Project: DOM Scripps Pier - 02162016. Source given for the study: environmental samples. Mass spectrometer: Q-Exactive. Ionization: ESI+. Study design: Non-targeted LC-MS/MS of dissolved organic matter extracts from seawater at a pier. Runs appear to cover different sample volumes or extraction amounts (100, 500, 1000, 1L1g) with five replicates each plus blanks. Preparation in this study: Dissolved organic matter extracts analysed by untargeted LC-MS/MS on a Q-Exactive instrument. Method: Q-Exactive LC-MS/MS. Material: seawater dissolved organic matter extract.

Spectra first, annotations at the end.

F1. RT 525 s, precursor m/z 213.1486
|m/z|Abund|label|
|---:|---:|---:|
|81.0701|11.5|C6H9+ (loss of C6H12O3)|
|83.0858|19.8|C6H11+ (loss of C6H10O3)|
|93.0700|14.1|C7H9+ (loss of C5H12O3)|
|107.0856|15.0|C8H11+ (loss of C4H10O3)|
|121.1013|23.5|C9H13+ (loss of C3H8O3)|
|127.0755|100.0|C7H11O2+ (loss of C5H10O)|
|135.1169|15.8|C10H15+ (loss of C2H6O3)|
|139.0754|20.3|C8H11O2+ (loss of C4H10O)|
|139.1119|14.1|C9H15O+ (loss of C3H6O2)|
|174.9827|25.5||
|176.9796|50.0||
|177.9875|16.1||
|195.1382|94.9|C12H19O2+ (loss of H2O)|
|213.1475|29.7|C12H21O3+ (precursor)|
F2. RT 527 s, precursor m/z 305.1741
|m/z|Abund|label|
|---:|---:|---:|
|119.0857|16.1|C9H11+ (loss of C9H14O4)|
|157.1015|16.8|C12H13+ (loss of C6H12O4)|
|159.1173|17.6|C12H15+ (loss of C6H10O4)|
|161.0959|14.8|C11H13O+ (loss of C7H12O3)|
|171.1171|15.0|C13H15+ (loss of C5H10O4)|
|185.0966|14.9|C13H13O+ (loss of C5H12O3)|
|227.1438|15.0|C16H19O+ (loss of C2H6O3)|
|241.1590|15.2|C17H21O+ (loss of CH2O2 + H2O)|
|245.1171|19.9|C15H17O3+ (loss of C3H8O)|
|245.1543|17.6|C16H21O2+ (loss of C2H4O2)|
|259.1689|27.8|C17H23O2+ (loss of CH2O2)|
|269.1536|16.8|C18H21O2+ (loss of 2 H2O)|
|287.1639|41.6|C18H23O3+ (loss of H2O)|
|305.1730|100.0|C18H25O4+ (precursor)|
F3. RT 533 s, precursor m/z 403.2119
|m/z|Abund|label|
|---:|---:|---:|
|81.0701|21.0|C6H9+|
|93.0699|18.1|C7H9+|
|95.0855|20.0|C7H11+|
|107.0857|29.5|C8H11+|
|109.0647|18.4|C7H9O+|
|112.1122|25.2||
|119.0857|20.9|C9H11+|
|133.1015|21.2|C10H13+|
|325.1787|22.8||
|357.2068|18.0|C22H29O4+ (loss of CH2O2)|
|367.1899|18.3|C23H27O4+ (loss of 2 H2O)|
|385.1993|23.8||
|385.2392|18.2||
|403.2116|100.0|C23H31O6+ (precursor)|
F4. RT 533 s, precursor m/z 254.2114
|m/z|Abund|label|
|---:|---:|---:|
|81.0702|14.6|C6H9+ (loss of C9H19NO2)|
|83.0858|11.9|C6H11+ (loss of C9H17NO2)|
|95.0857|25.3|C7H11+ (loss of C8H17NO2)|
|97.1013|8.9|C7H13+ (loss of C8H15NO2)|
|107.0857|8.5|C8H11+ (loss of C7H17NO2)|
|109.1014|17.7|C8H13+ (loss of C7H15NO2)|
|121.1012|13.2|C9H13+ (loss of C6H15NO2)|
|135.1169|13.7|C10H15+ (loss of C5H13NO2)|
|138.1279|9.2|C9H16N+ (loss of C6H12O2)|
|152.1436|14.2|C10H18N+ (loss of C5H10O2)|
|191.1796|13.3|C14H23+ (loss of CH5NO2)|
|208.2062|34.5|C14H26N+ (loss of CH2O2)|
|236.2009|8.7|C15H26NO+ (loss of H2O)|
|254.2115|100.0|C15H28NO2+ (precursor)|
F5. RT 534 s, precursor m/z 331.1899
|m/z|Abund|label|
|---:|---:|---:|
|107.0856|15.5|C8H11+|
|157.1017|13.1|C12H13+ (loss of C8H14O4)|
|158.1179|20.8||
|159.1212|31.7||
|160.1228|22.0||
|161.1247|12.1||
|229.1226|13.4|C15H17O2+ (loss of C5H10O2)|
|253.1586|12.5|C18H21O+ (loss of C2H6O3)|
|257.1536|17.5|C17H21O2+ (loss of C3H6O2)|
|267.1742|15.3|C19H23O+ (loss of CH2O2 + H2O)|
|271.1694|20.3|C18H23O2+ (loss of C2H4O2)|
|285.1849|28.3|C19H25O2+ (loss of CH2O2)|
|313.1791|35.3|C20H25O3+ (loss of H2O)|
|331.1901|100.0|C20H27O4+ (precursor)|
F6. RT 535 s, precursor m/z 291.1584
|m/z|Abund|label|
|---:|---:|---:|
|99.0806|55.6|C6H11O+ (loss of C11H12O3)|
|119.0857|22.9|C9H11+ (loss of C8H12O4)|
|123.1167|33.7|C9H15+ (loss of C8H8O4)|
|151.0756|29.5|C9H11O2+ (loss of C8H12O2)|
|161.0599|48.8|C10H9O2+ (loss of C7H14O2)|
|171.1171|25.0|C13H15+ (loss of C4H8O4)|
|193.0861|95.6|C11H13O3+ (loss of C6H10O)|
|213.1277|24.2|C15H17O+ (loss of C2H6O3)|
|231.1386|25.4|C15H19O2+ (loss of C2H4O2)|
|245.1537|23.3|C16H21O2+ (loss of CH2O2)|
|259.0961|26.3||
|273.1487|33.4|C17H21O3+ (loss of H2O)|
|273.1854|38.9||
|291.1584|100.0|C17H23O4+ (precursor)|
F7. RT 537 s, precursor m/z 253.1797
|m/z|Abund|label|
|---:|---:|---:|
|83.0858|25.9|C6H11+ (loss of C9H14O3)|
|107.0856|41.1|C8H11+ (loss of C7H14O3)|
|125.0962|29.0|C8H13O+ (loss of C7H12O2)|
|133.1013|28.4|C10H13+ (loss of C5H12O3)|
|135.0806|46.1|C9H11O+ (loss of C6H14O2)|
|137.0963|27.2|C9H13O+ (loss of C6H12O2)|
|159.1171|35.3|C12H15+ (loss of C3H10O3)|
|175.1483|43.0|C13H19+ (loss of C2H6O3)|
|177.1276|31.4|C12H17O+ (loss of C3H8O2)|
|193.1226|52.2|C12H17O2+ (loss of C3H8O)|
|193.1588|40.9|C13H21O+ (loss of C2H4O2)|
|217.1590|100.0|C15H21O+ (loss of 2 H2O)|
|235.1696|84.7|C15H23O2+ (loss of H2O)|
|253.1819|38.3|C15H25O3+ (precursor)|
F8. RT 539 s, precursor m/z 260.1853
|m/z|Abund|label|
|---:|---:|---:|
|81.0701|4.5|C6H9+ (loss of C7H17NO4)|
|105.0699|3.9||
|119.0857|3.8||
|121.1012|2.9||
|123.1169|5.1|C9H15+ (loss of C4H11NO4)|
|147.1169|32.3|C11H15+ (loss of C2H11NO4)|
|157.1013|4.4|C12H13+ (loss of CH13NO4)|
|165.1276|17.0|C11H17O+ (loss of C2H9NO3)|
|175.1119|7.1|C12H15O+ (loss of CH11NO3)|
|183.1381|4.5|C11H19O2+ (loss of C2H7NO2)|
|193.1224|6.9|C12H17O2+ (loss of CH9NO2)|
|211.1329|8.5|C12H19O3+ (loss of CH7NO)|
|229.1436|100.0|C12H21O4+ (loss of CH5N)|
|243.1592|10.7|C13H23O4+ (loss of NH3)|

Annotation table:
F1 (213.1486): Likely formula C12H20O3 ([M+H]+, ion C12H21O3+).
F2 (305.1741): Level 3: related to the [M+H]+ ion of parthenolide, C=C1C(=O)OC2C1CCC(C)=CCCC1(C)OC21, with +C3H4O (+56.0262 Da). Ion C18H25O4+, neutral C18H24O4. The link is tentative.
F3 (403.2119): The ion is C23H31O6+.
F4 (254.2114): The ion is C15H28NO2+.
F5 (331.1899): The ion is C20H27O4+.
F6 (291.1584): The ion is C17H23O4+. (p = 1.00)
F7 (253.1797): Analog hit: 5-hydroxyculmorin | CC1(C)C(O)CCC2(C)C3C(O)CC2(C)C(O)C31 | [M+H-H2O]+ | delta +15.9949 | +O. Ion formula C15H25O3+. Likely change: an extra oxygen (hydroxylated or oxidized form). The scaffold is a hypothesis.
F8 (260.1853): The ion is C13H26NO4+.
